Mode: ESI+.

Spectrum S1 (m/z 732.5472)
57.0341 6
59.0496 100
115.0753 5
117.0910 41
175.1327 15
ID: C36H74O13, seen as [M+NH4]+; assigned to PPG (12), CC(O)COC(C)COC(C)COC(C)COC(C)COC(C)COC(C)COC(C)COC(C)COC(C)COC(C)COC(C)CO. Likely class: Organooxygen compounds. Estimated probability 0.95. tR 5.8 min.
Chance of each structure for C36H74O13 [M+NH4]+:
PPG (12), CC(O)COC(C)COC(C)COC(C)COC(C)COC(C)COC(C)COC(C)COC(C)COC(C)COC(C)COC(C)CO, p=0.95
other, p=0.05
Peak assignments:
175.1327 C9H19O3+
117.0910 C6H13O2+
115.0753 C6H11O2+
59.0496 C3H7O+
57.0341 C3H5O+

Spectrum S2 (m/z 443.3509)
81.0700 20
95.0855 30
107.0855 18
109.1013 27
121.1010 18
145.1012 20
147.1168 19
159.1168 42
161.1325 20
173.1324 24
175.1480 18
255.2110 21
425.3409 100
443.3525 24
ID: The ion is C29H47O3+. Likely class: Steroids and steroid derivatives. Estimated probability 1.00. tR 5.9 min.
Peak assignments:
443.3525 C29H47O3+ precursor
425.3409 C29H45O2+ (H2O lost)
255.2110 C19H27+
175.1480 C13H19+
173.1324 C13H17+
161.1325 C12H17+
159.1168 C12H15+
147.1168 C11H15+
145.1012 C11H13+
121.1010 C9H13+
109.1013 C8H13+
107.0855 C8H11+
95.0855 C7H11+
81.0700 C6H9+

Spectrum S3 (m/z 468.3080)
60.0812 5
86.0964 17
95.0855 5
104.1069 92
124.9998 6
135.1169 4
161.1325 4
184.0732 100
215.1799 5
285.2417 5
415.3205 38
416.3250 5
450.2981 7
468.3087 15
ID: lysophosphatidylcholine; LPC 14:0; C22H46NO7P; [M+H]+. tR 5.7 min.
Peak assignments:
468.3087 C22H47NO7P+ precursor
450.2981 C22H45NO6P+ (H2O lost)
285.2417 C17H33O3+
215.1799 C16H23+
184.0732 C5H15NO4P+
161.1325 C12H17+
135.1169 C10H15+
124.9998 C2H6O4P+
104.1069 C5H14NO+
95.0855 C7H11+
86.0964 C5H12N+
60.0812 C3H10N+

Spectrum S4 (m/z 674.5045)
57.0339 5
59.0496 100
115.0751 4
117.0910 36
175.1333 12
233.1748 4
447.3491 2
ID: C33H68O12, seen as [M+NH4]+; assigned to PPG (11), CC(O)COC(C)COC(C)COC(C)COC(C)COC(C)COC(C)COC(C)COC(C)COC(C)COC(C)CO. Likely class: Organooxygen compounds. Estimated probability 0.94. tR 5.6 min.
Chance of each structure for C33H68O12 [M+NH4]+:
PPG (11), CC(O)COC(C)COC(C)COC(C)COC(C)COC(C)COC(C)COC(C)COC(C)COC(C)COC(C)CO, p=0.94
other, p=0.06
Peak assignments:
175.1333 C9H19O3+
117.0910 C6H13O2+
115.0751 C6H11O2+
59.0496 C3H7O+
57.0339 C3H5O+

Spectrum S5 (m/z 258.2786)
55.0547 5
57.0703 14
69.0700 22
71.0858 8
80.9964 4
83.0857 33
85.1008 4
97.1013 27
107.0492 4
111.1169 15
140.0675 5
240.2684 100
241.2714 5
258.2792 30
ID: Likely formula C16H35NO ([M+H]+, ion C16H36NO+). Estimated probability 0.97. tR 5.5 min.
Chance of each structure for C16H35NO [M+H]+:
1-aminohexadecan-2-ol, CCCCCCCCCCCCCCC(O)CN, p=0.22
CCCCCCCCCCCCC(O)CCCN (in silico), p=0.03
other, p=0.75
Peak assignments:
258.2792 C16H36NO+ precursor
240.2684 C16H34N+ (H2O lost)
111.1169 C8H15+
97.1013 C7H13+
85.1008 C6H13+
83.0857 C6H11+
71.0858 C5H11+
69.0700 C5H9+
57.0703 C4H9+
55.0547 C4H7+

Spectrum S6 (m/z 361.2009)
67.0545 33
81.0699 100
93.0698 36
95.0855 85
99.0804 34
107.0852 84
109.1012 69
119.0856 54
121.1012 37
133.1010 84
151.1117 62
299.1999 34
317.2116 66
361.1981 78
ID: The ion is C21H29O5+. Estimated probability 0.95. tR 5.4 min.
Peak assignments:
361.1981 C21H29O5+ precursor
317.2116 C20H29O3+ (CO2 lost)
299.1999 C20H27O2+ (CH2O3 lost)
151.1117 C10H15O+
133.1010 C10H13+
121.1012 C9H13+
119.0856 C9H11+
109.1012 C8H13+
107.0852 C8H11+
99.0804 C6H11O+
95.0855 C7H11+
93.0698 C7H9+
81.0699 C6H9+
67.0545 C5H7+

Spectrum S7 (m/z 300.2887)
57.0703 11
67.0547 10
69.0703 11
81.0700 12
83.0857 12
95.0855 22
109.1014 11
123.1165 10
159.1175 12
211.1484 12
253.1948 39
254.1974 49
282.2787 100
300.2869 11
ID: The ion is C18H38NO2+. Estimated probability 0.99. tR 5.8 min.
Peak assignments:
300.2869 C18H38NO2+ precursor
282.2787 C18H36NO+ (H2O lost)
123.1165 C9H15+
109.1014 C8H13+
95.0855 C7H11+
83.0857 C6H11+
81.0700 C6H9+
69.0703 C5H9+
67.0547 C5H7+
57.0703 C4H9+

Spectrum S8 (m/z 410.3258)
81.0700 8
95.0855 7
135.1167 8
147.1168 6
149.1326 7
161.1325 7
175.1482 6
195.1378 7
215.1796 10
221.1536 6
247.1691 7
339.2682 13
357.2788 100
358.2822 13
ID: Neutral formula C24H40O4 ([M+NH4]+); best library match Deoxycholic acid, SMILES CC(CCC(=O)O)C1CCC2C3CCC4CC(O)CCC4(C)C3CC(O)C12C. Ambiguous: ChenoDeoxyCholic acid (CC(CCC(=O)O)C1CCC2C3C(O)CC4CC(O)CCC4(C)C3CCC12C) fits too. Belongs to Steroids and steroid derivatives. tR 5.7 min.
Peak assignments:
357.2788 C24H37O2+ (2 H2O + NH3 lost)
339.2682 C24H35O+ (H9NO3 lost)
221.1536 C14H21O2+
215.1796 C16H23+
195.1378 C12H19O2+
175.1482 C13H19+
161.1325 C12H17+
149.1326 C11H17+
147.1168 C11H15+
135.1167 C10H15+
95.0855 C7H11+
81.0700 C6H9+

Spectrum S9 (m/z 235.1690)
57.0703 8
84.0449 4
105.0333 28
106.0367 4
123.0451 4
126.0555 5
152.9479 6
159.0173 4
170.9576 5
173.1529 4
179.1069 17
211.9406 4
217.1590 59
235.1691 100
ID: Likely formula C15H22O2 ([M+H]+, ion C15H23O2+). Estimated probability 0.93. tR 5.9 min.
Chance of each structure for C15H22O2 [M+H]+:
3,5-Di-tert-butylbenzoic acid, CC(C)(C)c1cc(C(=O)O)cc(C(C)(C)C)c1, p=0.08
3,5-Di-tert-butylsalicylaldehyde, CC(C)(C)c1cc(C=O)c(O)c(C(C)(C)C)c1, p=0.03
other, p=0.89
Peak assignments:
235.1691 C15H23O2+ precursor
217.1590 C15H21O+ (H2O lost)
179.1069 C11H15O2+ (C4H8 lost)
105.0333 C7H5O+
57.0703 C4H9+

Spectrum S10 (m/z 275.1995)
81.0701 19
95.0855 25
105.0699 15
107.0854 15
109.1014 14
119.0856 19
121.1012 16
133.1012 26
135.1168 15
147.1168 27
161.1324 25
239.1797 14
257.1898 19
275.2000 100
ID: The ion is C18H27O2+. Likely class: Fatty Acyls. Estimated probability 1.00. tR 5.7 min.
Peak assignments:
275.2000 C18H27O2+ precursor
257.1898 C18H25O+ (H2O lost)
239.1797 C18H23+ (2 H2O lost)
161.1324 C12H17+
147.1168 C11H15+
135.1168 C10H15+
133.1012 C10H13+
121.1012 C9H13+
119.0856 C9H11+
109.1014 C8H13+
107.0854 C8H11+
105.0699 C8H9+
95.0855 C7H11+
81.0701 C6H9+

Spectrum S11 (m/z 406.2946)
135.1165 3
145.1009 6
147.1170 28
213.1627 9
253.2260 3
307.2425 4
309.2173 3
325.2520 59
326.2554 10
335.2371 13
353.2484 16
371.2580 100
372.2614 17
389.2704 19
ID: The ion is C24H40NO4+. Likely class: Steroids and steroid derivatives. Estimated probability 1.00. tR 5.5 min.
Peak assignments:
389.2704 C24H37O4+ (NH3 lost)
371.2580 C24H35O3+ (H2O + NH3 lost)
353.2484 C24H33O2+ (2 H2O + NH3 lost)
335.2371 C24H31O+ (H9NO3 lost)
325.2520 C23H33O+ (CH7NO3 lost)
307.2425 C23H31+ (CH9NO4 lost)
213.1627 C16H21+
147.1170 C11H15+
145.1009 C11H13+

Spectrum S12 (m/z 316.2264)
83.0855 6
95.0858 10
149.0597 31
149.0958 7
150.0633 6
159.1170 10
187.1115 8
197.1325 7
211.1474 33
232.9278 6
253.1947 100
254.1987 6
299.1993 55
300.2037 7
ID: The ion is C20H30NO2+. Estimated probability 1.00. tR 5.9 min.
Peak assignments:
299.1993 C20H27O2+ (NH3 lost)
253.1947 C19H25+ (CH5NO2 lost)
211.1474 C16H19+
197.1325 C15H17+
187.1115 C13H15O+
159.1170 C12H15+
149.0958 C10H13O+
149.0597 C9H9O2+
95.0858 C7H11+
83.0855 C6H11+

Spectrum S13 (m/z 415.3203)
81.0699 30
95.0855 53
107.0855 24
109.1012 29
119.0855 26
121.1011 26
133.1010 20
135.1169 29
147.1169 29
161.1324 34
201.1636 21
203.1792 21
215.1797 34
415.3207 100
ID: The ion is C27H43O3+. Likely class: Steroids and steroid derivatives. Estimated probability 1.00. tR 5.7 min.
Peak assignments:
415.3207 C27H43O3+ precursor
215.1797 C16H23+
203.1792 C15H23+
201.1636 C15H21+
161.1324 C12H17+
147.1169 C11H15+
135.1169 C10H15+
133.1010 C10H13+
121.1011 C9H13+
119.0855 C9H11+
109.1012 C8H13+
107.0855 C8H11+
95.0855 C7H11+
81.0699 C6H9+

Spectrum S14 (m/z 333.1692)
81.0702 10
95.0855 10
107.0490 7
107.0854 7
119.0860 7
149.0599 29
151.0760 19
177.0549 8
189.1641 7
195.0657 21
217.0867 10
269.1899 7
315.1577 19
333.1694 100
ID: Tentative composition C19H25O5+. Estimated probability 0.87. tR 5.6 min.
Peak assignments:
333.1694 C19H25O5+ precursor
315.1577 C19H23O4+ (H2O lost)
217.0867 C13H13O3+
195.0657 C10H11O4+
189.1641 C14H21+
177.0549 C10H9O3+
151.0760 C9H11O2+
149.0599 C9H9O2+
119.0860 C9H11+
107.0854 C8H11+
107.0490 C7H7O+
95.0855 C7H11+
81.0702 C6H9+

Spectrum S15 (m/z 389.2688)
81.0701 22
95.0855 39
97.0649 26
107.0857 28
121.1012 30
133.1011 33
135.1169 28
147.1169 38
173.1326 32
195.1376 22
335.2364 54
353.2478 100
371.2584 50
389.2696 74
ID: The ion is C24H37O4+. Likely class: Steroids and steroid derivatives. Estimated probability 1.00. tR 5.2 min.
Peak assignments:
389.2696 C24H37O4+ precursor
371.2584 C24H35O3+ (H2O lost)
353.2478 C24H33O2+ (2 H2O lost)
335.2364 C24H31O+ (3 H2O lost)
195.1376 C12H19O2+
173.1326 C13H17+
147.1169 C11H15+
135.1169 C10H15+
133.1011 C10H13+
121.1012 C9H13+
107.0857 C8H11+
97.0649 C6H9O+
95.0855 C7H11+
81.0701 C6H9+

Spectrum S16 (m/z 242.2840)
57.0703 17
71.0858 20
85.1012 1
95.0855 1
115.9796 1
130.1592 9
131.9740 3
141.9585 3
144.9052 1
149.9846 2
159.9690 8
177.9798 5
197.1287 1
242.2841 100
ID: The ion is C16H36N+. Likely class: Organonitrogen compounds. Estimated probability 1.00. tR 5.3 min.
Peak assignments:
242.2841 C16H36N+ precursor
130.1592 C8H20N+
85.1012 C6H13+
71.0858 C5H11+
57.0703 C4H9+

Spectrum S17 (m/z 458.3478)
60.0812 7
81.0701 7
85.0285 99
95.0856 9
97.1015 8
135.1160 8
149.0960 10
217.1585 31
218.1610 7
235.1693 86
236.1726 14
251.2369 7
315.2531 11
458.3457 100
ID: CAR 18:1;O2, C25H47NO6, [M+H]+; acylcarnitine by its class-specific fragments. tR 5.5 min.
Peak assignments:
458.3457 C25H48NO6+ precursor
315.2531 C18H35O4+
251.2369 C17H31O+
235.1693 C15H23O2+
217.1585 C15H21O+
149.0960 C10H13O+
135.1160 C10H15+
97.1015 C7H13+
95.0856 C7H11+
85.0285 C4H5O2+
81.0701 C6H9+
60.0812 C3H10N+

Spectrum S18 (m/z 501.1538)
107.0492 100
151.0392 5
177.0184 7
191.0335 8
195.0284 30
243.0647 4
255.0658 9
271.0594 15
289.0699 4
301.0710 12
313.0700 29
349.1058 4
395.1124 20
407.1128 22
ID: Likely formula C29H24O8 ([M+H]+, ion C29H25O8+). Likely class: Diarylheptanoids. Estimated probability 0.97. tR 5.3 min.
Chance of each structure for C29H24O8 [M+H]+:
gericudranin D, O=C1c2c(O)c(Cc3ccc(O)cc3)c(O)c(Cc3ccc(O)cc3)c2OC(c2ccc(O)cc2)C1O, p=0.13
other, p=0.87
Peak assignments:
407.1128 C23H19O7+ (C6H6O lost)
395.1124 C22H19O7+
349.1058 C21H17O5+
313.0700 C17H13O6+
301.0710 C16H13O6+
289.0699 C15H13O6+
271.0594 C15H11O5+
255.0658 C15H11O4+
195.0284 C9H7O5+
191.0335 C10H7O4+
177.0184 C9H5O4+
151.0392 C8H7O3+
107.0492 C7H7O+

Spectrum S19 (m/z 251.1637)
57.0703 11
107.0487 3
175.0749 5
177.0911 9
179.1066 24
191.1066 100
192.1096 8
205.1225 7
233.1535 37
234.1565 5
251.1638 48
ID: Likely formula C15H22O3 ([M+H]+, ion C15H23O3+). Estimated probability 0.96. tR 5.7 min.
Peak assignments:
251.1638 C15H23O3+ precursor
233.1535 C15H21O2+ (H2O lost)
205.1225 C13H17O2+ (C2H6O lost)
191.1066 C12H15O2+ (C3H8O lost)
179.1066 C11H15O2+ (C4H8O lost)
177.0911 C11H13O2+ (C4H10O lost)
57.0703 C4H9+

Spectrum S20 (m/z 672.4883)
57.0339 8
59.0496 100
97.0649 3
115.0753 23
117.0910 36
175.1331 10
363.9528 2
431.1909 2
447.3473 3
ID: Likely formula C33H66O12 ([M+NH4]+, ion C33H70NO12+). Likely class: Organooxygen compounds. Estimated probability 0.97. tR 5.7 min.
Chance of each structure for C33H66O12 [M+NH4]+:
CC(O)COC(C)COC(C)COC(C)COC(C)COC(C)COC(C)COC(C)COC(C)COC(C)COCC1CO1 (in silico), p=0.08
CC(CO)OCC(C)OCC(C)OCC(C)OCC(C)OCC(C)OCC(C)OCC(C)OCC(C)OCC(C)OCC1CO1 (in silico), p=0.03
other, p=0.89
Peak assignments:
175.1331 C9H19O3+
117.0910 C6H13O2+
115.0753 C6H11O2+
59.0496 C3H7O+
57.0339 C3H5O+

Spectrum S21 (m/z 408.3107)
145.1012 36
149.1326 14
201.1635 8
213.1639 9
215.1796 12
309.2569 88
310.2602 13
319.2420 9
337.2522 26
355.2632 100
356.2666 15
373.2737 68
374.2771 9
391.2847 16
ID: Tentative: 12-Ketolithocholic acid (C24H38O4, [M+NH4]+), CC(CCC(=O)O)C1CCC2C3CCC4CC(O)CCC4(C)C3CC(=O)C12C, or a close isomer. Compound class: Lipids and lipid-like molecules / Steroids and steroid derivatives. tR 5.4 min.
Peak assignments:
391.2847 C24H39O4+ (NH3 lost)
373.2737 C24H37O3+ (H2O + NH3 lost)
355.2632 C24H35O2+ (2 H2O + NH3 lost)
337.2522 C24H33O+ (H9NO3 lost)
309.2569 C23H33+ (CH9NO4 lost)
215.1796 C16H23+
213.1639 C16H21+
201.1635 C15H21+
149.1326 C11H17+
145.1012 C11H13+

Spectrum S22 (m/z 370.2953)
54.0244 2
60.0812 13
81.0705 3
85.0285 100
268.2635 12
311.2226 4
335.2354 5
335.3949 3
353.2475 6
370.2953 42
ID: Lipid: CAR 14:1 (C21H39NO4, [M+H]+). tR 5.6 min.
Peak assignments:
370.2953 C21H40NO4+ precursor
268.2635 C17H34NO+
85.0285 C4H5O2+
60.0812 C3H10N+

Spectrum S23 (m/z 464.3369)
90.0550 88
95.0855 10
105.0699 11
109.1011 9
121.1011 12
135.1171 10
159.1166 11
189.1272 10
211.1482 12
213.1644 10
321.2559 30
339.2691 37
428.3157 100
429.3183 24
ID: Tentative: Ala-DCA (C27H45NO5, [M+H]+), C1C2C(CCC3CC(O)CCC32C)C2CCC(C(C)CCC(=O)NC(C)C(=O)O)C2(C)C1O, or a close isomer. Alternative with the same formula: Alanine conjugated chenodeoxycholic acid (CC(NC(=O)CCC(C)C1CCC2C3C(O)CC4CC(O)CCC4(C)C3CCC12C)C(=O)O). tR 5.3 min.
Peak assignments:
428.3157 C27H42NO3+ (2 H2O lost)
339.2691 C24H35O+
213.1644 C16H21+
211.1482 C16H19+
159.1166 C12H15+
135.1171 C10H15+
121.1011 C9H13+
109.1011 C8H13+
105.0699 C8H9+
95.0855 C7H11+
90.0550 C3H8NO2+

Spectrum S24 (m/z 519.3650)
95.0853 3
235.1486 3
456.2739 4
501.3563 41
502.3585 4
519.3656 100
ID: The ion is C29H52NaO6+. Estimated probability 0.91. tR 5.2 min.
Peak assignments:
519.3656 C29H52NaO6+ precursor
501.3563 C29H50NaO5+ (H2O lost)
235.1486 C18H19+
95.0853 C7H11+

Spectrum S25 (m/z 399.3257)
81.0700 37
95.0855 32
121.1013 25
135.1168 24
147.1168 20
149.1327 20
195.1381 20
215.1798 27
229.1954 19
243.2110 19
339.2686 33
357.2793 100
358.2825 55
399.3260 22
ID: The ion is C27H43O2+. Likely class: Steroids and steroid derivatives. Estimated probability 1.00. tR 5.7 min.
Peak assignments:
399.3260 C27H43O2+ precursor
357.2793 C24H37O2+ (C3H6 lost)
339.2686 C24H35O+ (C3H8O lost)
243.2110 C18H27+
229.1954 C17H25+
215.1798 C16H23+
195.1381 C12H19O2+
149.1327 C11H17+
147.1168 C11H15+
135.1168 C10H15+
121.1013 C9H13+
95.0855 C7H11+
81.0700 C6H9+

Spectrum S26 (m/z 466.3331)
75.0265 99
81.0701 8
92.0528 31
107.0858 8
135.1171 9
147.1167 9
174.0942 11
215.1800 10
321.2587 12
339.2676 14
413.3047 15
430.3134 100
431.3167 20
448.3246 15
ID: Likely formula C27H47NO3S ([M+H]+, ion C27H48NO3S+). Likely class: Steroids and steroid derivatives. Estimated probability 0.98. tR 6.0 min.
Chance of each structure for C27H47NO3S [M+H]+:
CSCCNC(=O)CCC(C)C1CCC2C3CCC4CC(O)CCC4(C)C3CC(O)C12C, p=0.43
CSCCNC(=O)CCC(C)C1CCC2C3C(O)CC4CC(O)CCC4(C)C3CCC12C, p=0.19
other, p=0.38
Peak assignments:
448.3246 C27H46NO2S+ (H2O lost)
430.3134 C27H44NOS+ (2 H2O lost)
339.2676 C24H35O+
321.2587 C24H33+
215.1800 C16H23+
174.0942 C8H16NOS+
147.1167 C11H15+
135.1171 C10H15+
107.0858 C8H11+
92.0528 C3H10NS+
81.0701 C6H9+
75.0265 C3H7S+

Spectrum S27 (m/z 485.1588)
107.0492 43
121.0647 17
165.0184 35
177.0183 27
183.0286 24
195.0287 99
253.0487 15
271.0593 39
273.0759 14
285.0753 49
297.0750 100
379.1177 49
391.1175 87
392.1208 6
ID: Likely formula C29H24O7 ([M+H]+, ion C29H25O7+). Likely class: Diarylheptanoids. Estimated probability 1.00. tR 5.8 min.
Peak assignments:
391.1175 C23H19O6+ (C6H6O lost)
379.1177 C22H19O6+
297.0750 C17H13O5+
285.0753 C16H13O5+
273.0759 C15H13O5+
271.0593 C15H11O5+
253.0487 C15H9O4+
195.0287 C9H7O5+
183.0286 C8H7O5+
177.0183 C9H5O4+
165.0184 C8H5O4+
121.0647 C8H9O+
107.0492 C7H7O+

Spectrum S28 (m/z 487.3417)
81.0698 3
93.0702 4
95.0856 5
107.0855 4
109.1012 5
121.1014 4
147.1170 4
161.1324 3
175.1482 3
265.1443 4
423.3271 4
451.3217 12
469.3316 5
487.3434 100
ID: The ion is C30H47O5+. Likely class: Prenol lipids. Estimated probability 0.99. tR 5.6 min.
Peak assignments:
487.3434 C30H47O5+ precursor
469.3316 C30H45O4+ (H2O lost)
451.3217 C30H43O3+ (2 H2O lost)
423.3271 C29H43O2+ (CH2O2 + H2O lost)
265.1443 C15H21O4+
175.1482 C13H19+
161.1324 C12H17+
147.1170 C11H15+
121.1014 C9H13+
109.1012 C8H13+
107.0855 C8H11+
95.0856 C7H11+
93.0702 C7H9+
81.0698 C6H9+

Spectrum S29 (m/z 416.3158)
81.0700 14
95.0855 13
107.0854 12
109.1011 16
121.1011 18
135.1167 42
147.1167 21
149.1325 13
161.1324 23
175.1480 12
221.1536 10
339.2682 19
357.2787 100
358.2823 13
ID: The ion is C26H42NO3+. Likely class: Steroids and steroid derivatives. Estimated probability 0.96. tR 5.4 min.
Peak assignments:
357.2787 C24H37O2+ (C2H5NO lost)
339.2682 C24H35O+ (C2H7NO2 lost)
221.1536 C14H21O2+
175.1480 C13H19+
161.1324 C12H17+
149.1325 C11H17+
147.1167 C11H15+
135.1167 C10H15+
121.1011 C9H13+
109.1011 C8H13+
107.0854 C8H11+
95.0855 C7H11+
81.0700 C6H9+

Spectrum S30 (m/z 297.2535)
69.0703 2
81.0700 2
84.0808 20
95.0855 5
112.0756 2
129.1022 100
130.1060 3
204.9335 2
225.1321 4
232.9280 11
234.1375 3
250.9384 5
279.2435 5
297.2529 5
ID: The ion is C17H33N2O2+. Likely class: Carboxylic acids and derivatives. Estimated probability 0.98. tR 5.8 min.
Peak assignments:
297.2529 C17H33N2O2+ precursor
279.2435 C17H31N2O+ (H2O lost)
129.1022 C6H13N2O+
95.0855 C7H11+
84.0808 C5H10N+

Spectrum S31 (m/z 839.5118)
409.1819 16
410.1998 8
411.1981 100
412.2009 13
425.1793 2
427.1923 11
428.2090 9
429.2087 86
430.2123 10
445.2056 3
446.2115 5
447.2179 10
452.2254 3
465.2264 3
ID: Not annotated. tR 5.8 min.

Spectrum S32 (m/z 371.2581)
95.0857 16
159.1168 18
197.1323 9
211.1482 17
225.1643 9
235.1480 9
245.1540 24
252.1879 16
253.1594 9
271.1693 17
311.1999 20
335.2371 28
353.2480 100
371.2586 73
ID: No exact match. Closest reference: cholic acid, CC(CCC(=O)O)C1CCC2C3C(O)CC4CC(O)CCC4(C)C3CC(O)C12C ([M+H-2H2O]+ 373.2737), shifted by -2.0157 (-H2). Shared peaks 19, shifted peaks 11. That gives C24H35O3+. The scaffold is a hypothesis. tR 5.3 min.
Peak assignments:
371.2586 C24H35O3+ precursor
353.2480 C24H33O2+ (H2O lost)
335.2371 C24H31O+ (2 H2O lost)
271.1693 C18H23O2+
252.1879 C19H24+•
245.1540 C16H21O2+
225.1643 C17H21+
211.1482 C16H19+
197.1323 C15H17+
159.1168 C12H15+
95.0857 C7H11+

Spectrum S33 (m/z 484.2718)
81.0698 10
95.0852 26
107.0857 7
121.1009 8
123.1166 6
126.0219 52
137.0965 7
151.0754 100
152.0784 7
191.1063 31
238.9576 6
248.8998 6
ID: The ion is C25H42NO6S+. Likely class: Prenol lipids. Estimated probability 0.99. tR 5.3 min.
Peak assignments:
191.1063 C12H15O2+
151.0754 C9H11O2+
137.0965 C9H13O+
126.0219 C2H8NO3S+
123.1166 C9H15+
121.1009 C9H13+
107.0857 C8H11+
95.0852 C7H11+
81.0698 C6H9+

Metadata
Sample origin: Mus musculus
Mass spectrometer: Q Exactive
Preparation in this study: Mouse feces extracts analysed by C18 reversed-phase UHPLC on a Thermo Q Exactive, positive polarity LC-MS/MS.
Material: feces
Medium: high-fat diet
Genotype: Fpr1 knockout
Study: SEED - Fpr1
